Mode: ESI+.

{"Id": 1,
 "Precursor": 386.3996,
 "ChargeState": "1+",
 "peaks": [[386.3997, 100, "C24H52NO2+ (precursor)"], [246.2427, 17, "C14H32NO2+"], [345.2391, 7], [90.9767, 7], [228.2318, 6, "C14H30NO+"], [88.0760, 3, "C4H10NO+"], [140.1149, 2], [115.9726, 2], [247.2460, 2], [100.1302, 2]]}
ID: Ion formula C24H52NO2+; adduct and structure open. RT 2.4 min.
Structure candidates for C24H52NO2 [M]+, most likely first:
  didecyl-bis(2-hydroxyethyl)azanium, CCCCCCCCCC[N+](CCO)(CCO)CCCCCCCCCC (30%)
  didecyl-(2,3-dihydroxypropyl)-methylazanium, CCCCCCCCCC[N+](C)(CCCCCCCCCC)CC(O)CO (7%)
  not listed (63%)

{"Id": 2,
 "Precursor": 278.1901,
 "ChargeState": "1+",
 "peaks": [[278.1901, 100, "C20H24N+ (precursor)"], [233.1327, 39, "C18H17+"], [91.0543, 29, "C7H7+ benzyl/tropylium"], [105.0700, 25, "C8H9+"], [117.0700, 22, "C9H9+"], [191.0856, 12, "C15H11+"], [234.1361, 8], [155.0857, 7, "C12H11+"], [84.0810, 7, "C5H10N+"], [218.1093, 6, "C17H14+•"], [205.1013, 5, "C16H13+ (*C=C1c2ccccc2CCc2ccccc21)"], [179.0855, 3, "C14H11+"], [129.0699, 3, "C10H9+"], [178.0779, 3], [192.0893, 2], [118.0733, 2], [92.0577, 2], [106.0733, 2]]}
ID: [M+H]+, C20H23N, CN(C)CCC=C1c2ccccc2CCc2ccccc21, Amitriptyline [level 2]. Compound class: Benzenoids / Dibenzocycloheptenes. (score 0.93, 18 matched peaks). RT 1.6 min.

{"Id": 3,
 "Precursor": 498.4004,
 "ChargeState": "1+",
 "peaks": [[89.0599, 100, "C4H9O2+"], [133.0861, 63, "C6H13O3+"], [177.1126, 19, "C8H17O4+"], [327.2018, 19, "C14H31O8+"], [85.1014, 18, "C6H13+"], [481.3745, 12, "C25H53O8+"], [90.9768, 10], [226.9518, 7], [158.9644, 6], [87.0443, 5, "C4H7O2+"], [134.0899, 5], [482.3766, 5], [90.0631, 4], [287.2584, 4], [99.1169, 4, "C7H15+"], [243.2329, 4], [283.1748, 4], [117.0910, 4]]}
ID: C25H56NO8+; most likely C25H52O8 as [M+NH4]+. No structure assigned. Likely class: Organooxygen compounds. RT 2.4 min.
Structure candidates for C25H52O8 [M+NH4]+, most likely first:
  CCCCCCCCCCCOCCOCCOCCOCCOCCOCCOCCO (51%)
  not listed (49%)

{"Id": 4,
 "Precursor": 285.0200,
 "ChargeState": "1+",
 "peaks": [[156.0115, 100, "C6H6NO2S+"], [108.0445, 29, "C6H6NO+"], [285.0205, 19, "C10H10ClN4O2S+ (precursor)"], [92.0496, 13, "C6H6N+"], [157.0151, 7], [130.0168, 4, "C4H5ClN3+"], [197.0125, 3], [110.0600, 3, "C6H8NO+"], [109.0479, 2]]}
ID: Putatively Sulfachloropyridazine (C10H9ClN4O2S, [M+H]+): Nc1ccc(S(=O)(=O)Nc2ccc(Cl)nn2)cc1 Ambiguous: Sulfaclozine (Nc1ccc(S(=O)(=O)Nc2cncc(Cl)n2)cc1) fits too. (Benzenoids / Benzene and substituted derivatives). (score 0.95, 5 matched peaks). RT 1.3 min.

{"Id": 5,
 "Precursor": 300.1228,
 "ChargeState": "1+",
 "peaks": [[268.0967, 100, "C16H14NO3+"], [286.1073, 45, "C16H16NO4+"], [269.1001, 17], [287.1106, 8]]}
ID: C17H18NO4+; most likely C17H17NO4 as [M+H]+. No structure assigned. Likely class: Coumarins and derivatives. RT 1.9 min.
Structure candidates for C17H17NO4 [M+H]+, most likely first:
  COC(=O)c1cc2cc3c4c(c2oc1=O)CCCN4CCC3 (in silico) (20%)
  not listed (80%)

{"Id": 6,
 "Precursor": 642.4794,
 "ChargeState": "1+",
 "peaks": [[89.0599, 100, "C4H9O2+"], [133.0862, 71, "C6H13O3+"], [85.1015, 26, "C6H13+"], [642.4814, 25, "C32H68NO11+ (precursor)"], [177.1121, 24, "C8H17O4+"], [205.1074, 11, "C9H17O5+"], [87.0441, 10, "C4H7O2+"], [117.0913, 8, "C6H13O2+"], [185.7759, 7], [311.8457, 7], [415.2506, 7], [117.0551, 7, "C5H9O3+"], [346.7638, 6], [542.0630, 6], [111.1180, 5]]}
ID: C32H68NO11+; most likely C32H64O11 as [M+NH4]+. No structure assigned. Likely class: Carboxylic acids and derivatives. RT 2.6 min.

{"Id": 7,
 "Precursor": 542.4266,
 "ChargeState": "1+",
 "peaks": [[89.0599, 100, "C4H9O2+"], [133.0862, 60, "C6H13O3+"], [85.1014, 17, "C6H13+"], [177.1127, 16, "C8H17O4+"], [371.2295, 9, "C16H35O9+"], [200.9520, 9], [525.4008, 8, "C27H57O9+"], [87.0442, 3, "C4H7O2+"], [155.1795, 3, "C11H23+"], [221.1391, 2, "C10H21O5+"], [99.1170, 2, "C7H15+"], [90.0633, 2], [117.0916, 2, "C6H13O2+"], [243.2323, 2, "C15H31O2+"], [90.9769, 2], [526.4011, 2]]}
ID: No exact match. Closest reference: Polidocanol, CCCCCCCCCCCCOCCOCCOCCOCCOCCOCCOCCOCCOCCO ([M+NH4]+ 600.4681), shifted by -58.0419 (-C3H6O). That gives C27H56O9 ([M+NH4]+). The formula is firmer than the structure. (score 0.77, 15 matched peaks). RT 2.4 min.

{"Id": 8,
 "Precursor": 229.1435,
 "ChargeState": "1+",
 "peaks": [[99.0078, 100, "C4H3O3+"], [117.0184, 29, "C4H5O4+"], [148.0869, 14], [163.9650, 7], [229.1418, 7, "C12H21O4+ (precursor)"], [100.0113, 5], [189.1133, 5, "C9H17O4+"], [119.9755, 4], [173.0815, 3], [163.9403, 2], [116.9519, 2], [118.0216, 2], [117.9596, 2]]}
ID: C12H21O4+; most likely C12H20O4 as [M+H]+. No structure assigned. Likely class: Fatty Acyls. RT 2.2 min.
Structure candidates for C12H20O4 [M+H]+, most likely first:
  bis(2-methylpropyl) (E)-but-2-enedioate, CC(C)COC(=O)C=CC(=O)OCC(C)C (30%)
  Dibutyl maleate, CCCCOC(=O)C=CC(=O)OCCCC (29%)
  bis(2-methylpropyl) 2-methylidenepropanedioate, C=C(C(=O)OCC(C)C)C(=O)OCC(C)C (5%)
  not listed (36%)

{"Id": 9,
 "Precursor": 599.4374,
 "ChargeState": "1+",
 "peaks": [[117.0911, 100, "C6H13O2+"], [175.1333, 27, "C9H19O3+"], [115.0756, 24, "C6H11O2+"], [447.3488, 8], [114.1354, 5], [243.1343, 5], [87.0441, 5, "C4H7O2+"], [219.8648, 5], [161.9994, 4], [76.9726, 4]]}
ID: PPG (10), CC(O)COC(C)COC(C)COC(C)COC(C)COC(C)COC(C)COC(C)COC(C)COC(C)CO or a close isomer (C30H62O11, [M+H]+). Likely class: Organooxygen compounds. RT 1.9 min.
Structure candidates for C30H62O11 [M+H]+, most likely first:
  PPG (10), CC(O)COC(C)COC(C)COC(C)COC(C)COC(C)COC(C)COC(C)COC(C)COC(C)CO (49%)
  CC(O)COC(C)COC(C)COC(C)COC(C)COCC(C)OCC(C)OCC(C)OCC(C)OCC(C)O (9%)
  not listed (42%)

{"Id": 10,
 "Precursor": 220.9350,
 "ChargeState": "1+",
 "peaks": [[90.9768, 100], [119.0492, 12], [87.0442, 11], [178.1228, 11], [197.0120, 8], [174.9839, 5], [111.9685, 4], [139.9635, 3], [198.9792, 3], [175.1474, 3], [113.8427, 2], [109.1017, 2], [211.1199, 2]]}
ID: Unknown. RT 1.4 min.

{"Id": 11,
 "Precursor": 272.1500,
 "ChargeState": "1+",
 "peaks": [[272.1502, 100, "C14H18N5O+ (precursor)"], [230.1403, 54, "C12H16N5+"], [231.1239, 21, "C12H15N4O+"], [124.0869, 10, "C6H10N3+"], [148.0869, 7, "C8H10N3+"], [231.1436, 5], [184.8891, 5], [149.0712, 5, "C8H9N2O+"], [135.0031, 5], [189.1131, 4, "C10H13N4+"], [213.1145, 4, "C12H13N4+"], [162.9979, 3], [232.1271, 3], [232.0689, 2], [190.0971, 2], [172.0863, 2]]}
ID: Ion formula C14H18N5O+; adduct and structure open. Another ion of the same compound would help confirm this. RT 2.8 min.

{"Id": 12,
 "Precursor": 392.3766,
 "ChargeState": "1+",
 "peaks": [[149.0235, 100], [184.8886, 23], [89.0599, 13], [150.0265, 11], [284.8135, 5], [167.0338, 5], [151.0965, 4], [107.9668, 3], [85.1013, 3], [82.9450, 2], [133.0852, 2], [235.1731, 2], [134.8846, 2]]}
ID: No annotation. RT 2.7 min.

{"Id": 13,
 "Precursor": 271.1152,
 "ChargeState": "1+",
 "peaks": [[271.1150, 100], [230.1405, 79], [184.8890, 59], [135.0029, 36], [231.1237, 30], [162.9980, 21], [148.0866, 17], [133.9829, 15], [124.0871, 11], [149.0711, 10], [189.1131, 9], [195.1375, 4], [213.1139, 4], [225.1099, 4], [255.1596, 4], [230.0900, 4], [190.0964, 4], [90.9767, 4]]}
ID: Unassigned. RT 2.8 min.

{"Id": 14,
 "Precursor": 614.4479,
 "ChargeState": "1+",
 "peaks": [[115.0755, 100, "C6H11O2+"], [117.0912, 62, "C6H13O2+"], [175.1326, 40, "C9H19O3+"], [97.0650, 9, "C6H9O+"], [233.1757, 9, "C12H25O4+"], [386.9717, 6], [336.1215, 6], [271.8572, 5], [116.0793, 5]]}
ID: C30H64NO11+; most likely C30H60O11 as [M+NH4]+. No structure assigned. Likely class: Organooxygen compounds. RT 2.0 min.
Structure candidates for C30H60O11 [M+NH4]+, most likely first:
  CC(O)COC(C)COC(C)COC(C)COC(C)COC(C)COC(C)COC(C)COC(C)COCC1CO1 (in silico) (14%)
  CC(CO)OCC(C)OCC(C)OCC(C)OCC(C)OCC(C)OCC(C)OCC(C)OCC(C)OCC1CO1 (in silico) (3%)
  not listed (83%)

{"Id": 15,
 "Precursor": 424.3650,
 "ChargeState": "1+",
 "peaks": [[89.0599, 100], [133.0860, 59], [239.1489, 42, "C10H23O6+"], [407.3369, 16, "C22H47O6+"], [85.1014, 15, "C6H13+"], [365.1936, 13], [177.1120, 12], [90.9767, 10], [162.9985, 8], [240.1528, 5], [151.0968, 5, "C6H15O4+"], [80.9483, 4], [90.0632, 4], [408.3419, 4], [107.0703, 2], [195.1228, 2], [281.1358, 2], [134.0893, 2]]}
ID: Laureth-5, CCCCCCCCCCCCOCCOCCOCCOCCOCCO or a close isomer (C22H46O6, [M+NH4]+). Likely class: Organooxygen compounds. RT 2.5 min.
Structure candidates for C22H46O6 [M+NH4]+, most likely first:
  Laureth-5, CCCCCCCCCCCCOCCOCCOCCOCCOCCO (40%)
  not listed (60%)

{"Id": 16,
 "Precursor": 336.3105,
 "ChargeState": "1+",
 "peaks": [[89.0599, 100], [151.0967, 91, "C6H15O4+"], [133.0860, 29], [319.2841, 20, "C18H39O4+"], [85.1014, 19, "C6H13+"], [90.9768, 16], [80.9481, 9], [152.1000, 7], [107.0705, 7, "C4H11O3+"], [158.9640, 5], [320.2878, 5], [90.0631, 4], [132.9871, 4], [95.0857, 4], [184.8893, 2], [226.9516, 2]]}
ID: Triethylene Glycol Monododecyl Ether, CCCCCCCCCCCCOCCOCCOCCO or a close isomer (C18H38O4, [M+NH4]+). Likely class: Organooxygen compounds. RT 2.5 min.
Structure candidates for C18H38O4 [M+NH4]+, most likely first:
  Triethylene Glycol Monododecyl Ether, CCCCCCCCCCCCOCCOCCOCCO (35%)
  2-[2-[2-(10-methylundecoxy)ethoxy]ethoxy]ethanol, CC(C)CCCCCCCCCOCCOCCOCCO (6%)
  2-[2-[2-(3-methylundecoxy)ethoxy]ethoxy]ethanol, CCCCCCCCC(C)CCOCCOCCOCCO (5%)
  2-[2-[2-(9-methylundecoxy)ethoxy]ethoxy]ethanol, CCC(C)CCCCCCCCOCCOCCOCCO (4%)
  2-[2-[2-(5-methylundecoxy)ethoxy]ethoxy]ethanol, CCCCCCC(C)CCCCOCCOCCOCCO (3%)
  not listed (47%)

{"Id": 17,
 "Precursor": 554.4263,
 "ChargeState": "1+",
 "peaks": [[89.0599, 100, "C4H9O2+"], [133.0862, 66, "C6H13O3+"], [327.2004, 38, "C14H31O8+"], [85.1013, 24, "C6H13+"], [554.4269, 19, "C28H60NO9+ (precursor)"], [177.1119, 13, "C8H17O4+"], [205.1077, 5, "C9H17O5+"], [87.0442, 4], [117.0556, 4], [271.2684, 3], [221.1390, 3], [315.2900, 3], [125.0571, 3], [117.0906, 3], [253.1467, 3]]}
ID: C28H60NO9+; most likely C28H56O9 as [M+NH4]+. No structure assigned. Likely class: Carboxylic acids and derivatives. RT 2.6 min.
Structure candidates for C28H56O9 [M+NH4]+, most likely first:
  CCCCCCCCCCCCCOCCOCCOCCOCCOCCOCCOCCOC=O (in silico) (14%)
  not listed (86%)

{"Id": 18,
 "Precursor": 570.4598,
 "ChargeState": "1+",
 "peaks": [[89.0599, 100, "C4H9O2+"], [133.0860, 74, "C6H13O3+"], [177.1124, 22, "C8H17O4+"], [371.2278, 20, "C16H35O9+"], [85.1013, 19, "C6H13+"], [553.4304, 8, "C29H61O9+"], [87.0443, 5, "C4H7O2+"], [183.2108, 4, "C13H27+"], [327.2016, 4, "C14H31O8+"], [283.1760, 4, "C12H27O7+"], [117.0912, 4, "C6H13O2+"], [134.0896, 4], [372.2321, 4], [221.1387, 3, "C10H21O5+"], [90.0631, 3], [570.4535, 3, "C29H64NO9+ (precursor)"], [162.9980, 3], [447.3474, 3]]}
ID: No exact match. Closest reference: Polidocanol, CCCCCCCCCCCCOCCOCCOCCOCCOCCOCCOCCOCCOCCO ([M+NH4]+ 600.4681), shifted by -30.0106 (-CH2O). So [M+NH4]+ of C29H60O9. The link is tentative. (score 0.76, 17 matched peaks). RT 2.5 min.

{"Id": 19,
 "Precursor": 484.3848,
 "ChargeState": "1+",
 "peaks": [[89.0599, 100, "C4H9O2+"], [133.0859, 63, "C6H13O3+"], [85.1015, 30, "C6H13+"], [177.1129, 24, "C8H17O4+"], [467.3581, 21, "C24H51O8+"], [327.2013, 7, "C14H31O8+"], [229.2162, 7, "C14H29O2+"], [384.9842, 4], [375.3734, 4], [88.8725, 4], [205.1926, 4]]}
ID: C24H54NO8+; most likely C24H50O8 as [M+NH4]+. No structure assigned. Likely class: Organooxygen compounds. RT 2.2 min.
Structure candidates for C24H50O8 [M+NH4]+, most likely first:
  CCCCCCCCCCOCCOCCOCCOCCOCCOCCOCCO (49%)
  CC(C)CCCCCCCOCCOCCOCCOCCOCCOCCOCCO (4%)
  not listed (47%)

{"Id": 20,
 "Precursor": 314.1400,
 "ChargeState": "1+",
 "peaks": [[268.0967, 100, "C16H14NO3+"], [149.0600, 92, "C9H9O2+"], [286.1074, 39, "C16H16NO4+"], [269.0996, 18], [105.0336, 18, "C7H5O+"], [287.1104, 9], [248.9003, 7], [266.9106, 6], [192.9111, 3], [295.2268, 2], [95.0857, 2], [256.1173, 2]]}
ID: Ion formula C18H20NO4+; adduct and structure open. Likely class: Coumarins and derivatives. RT 2.1 min.

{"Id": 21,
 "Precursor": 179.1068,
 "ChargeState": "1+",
 "peaks": [[179.1067, 100, "C11H15O2+ (precursor)"], [119.0493, 37, "C8H7O+"], [97.9915, 35], [151.0756, 25, "C9H11O2+"], [116.0021, 19], [91.0543, 13, "C7H7+"], [105.0335, 6, "C7H5O+"], [120.0526, 4], [155.9746, 4], [133.0645, 3, "C9H9O+"], [121.0647, 3, "C8H9O+"], [113.9636, 3], [138.1023, 3], [134.0124, 3], [105.0700, 2, "C8H9+"], [139.0269, 2], [121.0761, 2], [150.0271, 2]]}
ID: C11H15O2+; most likely C11H14O2 as [M+H]+. No structure assigned. RT 1.9 min.

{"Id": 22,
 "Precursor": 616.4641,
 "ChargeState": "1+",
 "peaks": [[117.0912, 100, "C6H13O2+"], [175.1331, 42, "C9H19O3+"], [233.1753, 17, "C12H25O4+"], [115.0756, 13, "C6H11O2+"], [447.3474, 7], [118.0945, 6], [101.0962, 5, "C6H13O+"], [291.2159, 4, "C15H31O5+"], [99.0806, 4], [176.1364, 3], [599.4365, 3], [448.3537, 2]]}
ID: PPG (10), CC(O)COC(C)COC(C)COC(C)COC(C)COC(C)COC(C)COC(C)COC(C)COC(C)CO or a close isomer (C30H62O11, [M+NH4]+). Likely class: Organooxygen compounds. RT 1.9 min.
Structure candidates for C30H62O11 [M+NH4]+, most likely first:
  PPG (10), CC(O)COC(C)COC(C)COC(C)COC(C)COC(C)COC(C)COC(C)COC(C)COC(C)CO (24%)
  CC(O)COC(C)COC(C)COC(C)COC(C)COCC(C)OCC(C)OCC(C)OCC(C)OCC(C)O (10%)
  not listed (66%)

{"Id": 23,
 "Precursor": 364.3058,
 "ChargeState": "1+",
 "peaks": [[89.0598, 100], [151.0968, 99, "C6H15O4+"], [85.1013, 24, "C6H13+"], [133.0860, 23], [149.0236, 22], [319.2849, 10, "C18H39O4+"], [179.0912, 9, "C7H15O5+"], [184.8888, 8], [161.0811, 6, "C7H13O4+"], [152.1006, 6], [107.0707, 5, "C4H11O3+"], [276.7497, 5], [315.9549, 4], [220.1282, 4], [87.0440, 4]]}
ID: C19H42NO5+; most likely C19H38O5 as [M+NH4]+. No structure assigned. RT 2.7 min.
Structure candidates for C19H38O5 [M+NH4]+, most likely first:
  2-[2-(2-dodecoxyethoxy)ethoxy]ethyl formate, CCCCCCCCCCCCOCCOCCOCCOC=O (30%)
  not listed (70%)

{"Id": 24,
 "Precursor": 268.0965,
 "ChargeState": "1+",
 "peaks": [[268.0969, 100, "C16H14NO3+ (precursor)"], [212.1072, 11, "C14H14NO+"], [184.1121, 3, "C13H14N+"], [213.1109, 2], [240.1027, 1, "C15H14NO2+"]]}
ID: Ion formula C16H14NO3+; adduct and structure open. Likely class: Coumarins and derivatives. May be an in-source fragment. RT 2.0 min.

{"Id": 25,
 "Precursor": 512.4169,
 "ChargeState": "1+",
 "peaks": [[89.0599, 100, "C4H9O2+"], [133.0861, 57, "C6H13O3+"], [177.1124, 17, "C8H17O4+"], [495.3892, 14, "C26H55O8+"], [327.2012, 13, "C14H31O8+"], [85.1015, 13, "C6H13+"], [117.0909, 12, "C6H13O2+"], [162.9980, 7], [90.9768, 6], [90.0632, 5], [257.2474, 5, "C16H33O2+"], [301.2740, 5], [87.0441, 4, "C4H7O2+"], [221.1384, 4], [97.1012, 4], [134.0892, 4], [283.1749, 2], [447.3460, 2]]}
ID: C26H58NO8+; most likely C26H54O8 as [M+NH4]+. No structure assigned. Likely class: Organooxygen compounds. RT 2.5 min.
Structure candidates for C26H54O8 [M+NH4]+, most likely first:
  Dodecylheptaglycol, CCCCCCCCCCCCOCCOCCOCCOCCOCCOCCOCCO (30%)
  not listed (70%)

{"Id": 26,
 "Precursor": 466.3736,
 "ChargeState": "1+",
 "peaks": [[89.0599, 100], [133.0860, 87], [239.1491, 86, "C10H23O6+"], [85.1014, 32, "C6H13+"], [421.3541, 30, "C23H49O6+"], [177.1124, 12], [422.3595, 5], [151.0970, 5, "C6H15O4+"], [240.1519, 5], [267.1433, 4, "C11H23O7+"], [284.8177, 3], [178.1170, 3], [195.1232, 3], [154.8580, 2], [120.9053, 2], [80.9483, 2], [95.0859, 2]]}
ID: C24H52NO7+; most likely C24H48O7 as [M+NH4]+. No structure assigned. Likely class: Carboxylic acids and derivatives. RT 2.7 min.

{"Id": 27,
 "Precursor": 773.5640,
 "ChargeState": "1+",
 "peaks": [[117.0913, 100, "C6H13O2+"], [175.1330, 29, "C9H19O3+"], [115.0757, 11, "C6H11O2+"], [377.9905, 8], [535.0789, 8], [273.2759, 7], [255.8761, 7], [103.9853, 7], [146.0808, 6], [135.1666, 6], [137.8565, 6]]}
ID: Ion formula C39H81O14+; adduct and structure open. Another ion of the same compound would help confirm this. RT 2.2 min.

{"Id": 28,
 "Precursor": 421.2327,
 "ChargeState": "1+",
 "peaks": [[421.2330, 100, "C18H39NaO7P+ (precursor)"], [146.9819, 31, "C2H5NaO4P+"], [321.1437, 29, "C12H27NaO6P+"], [221.0546, 12, "C6H15NaO5P+"], [90.9769, 9], [80.9482, 8], [216.9227, 6], [203.0446, 5, "C6H13NaO4P+"], [158.9643, 4], [226.9525, 3], [85.1015, 2, "C6H13+"], [149.0234, 1], [322.1464, 1], [273.1490, 1], [150.0261, 1], [147.9847, 1], [82.9448, 1], [225.1517, 1]]}
ID: C18H39NaO7P+; most likely C18H39O7P as [M+Na]+. No structure assigned. Likely class: Organic phosphoric acids and derivatives. RT 2.3 min.

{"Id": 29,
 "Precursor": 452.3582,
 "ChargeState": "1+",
 "peaks": [[89.0599, 100, "C4H9O2+"], [133.0861, 59, "C6H13O3+"], [239.1491, 56, "C10H23O6+"], [407.3362, 28, "C22H47O6+"], [85.1016, 20, "C6H13+"], [149.0235, 11], [177.1124, 6, "C8H17O4+"], [163.1331, 6, "C8H19O3+"], [284.8149, 5], [408.3401, 5], [90.9770, 5], [80.9481, 4], [155.0708, 4, "C8H11O3+"], [117.0910, 3], [87.9775, 3], [151.0975, 3], [369.0593, 3], [198.0780, 3]]}
ID: C23H50NO7+; most likely C23H46O7 as [M+NH4]+. No structure assigned. Likely class: Carboxylic acids and derivatives. RT 2.6 min.
Structure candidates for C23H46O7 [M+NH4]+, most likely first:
  C=CCCCCCCCCCOCCOCCOCCOCCOCCOCCO (8%)
  CCCCCCCCCCCCOCCOCCOCCOCCOCCOC=O (in silico) (8%)
  not listed (84%)

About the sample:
Instrument: Q Exactive
Sample metadata: run type: blank
Project: ONR RatStudy
Keywords: Sleep Deprivation
Accession: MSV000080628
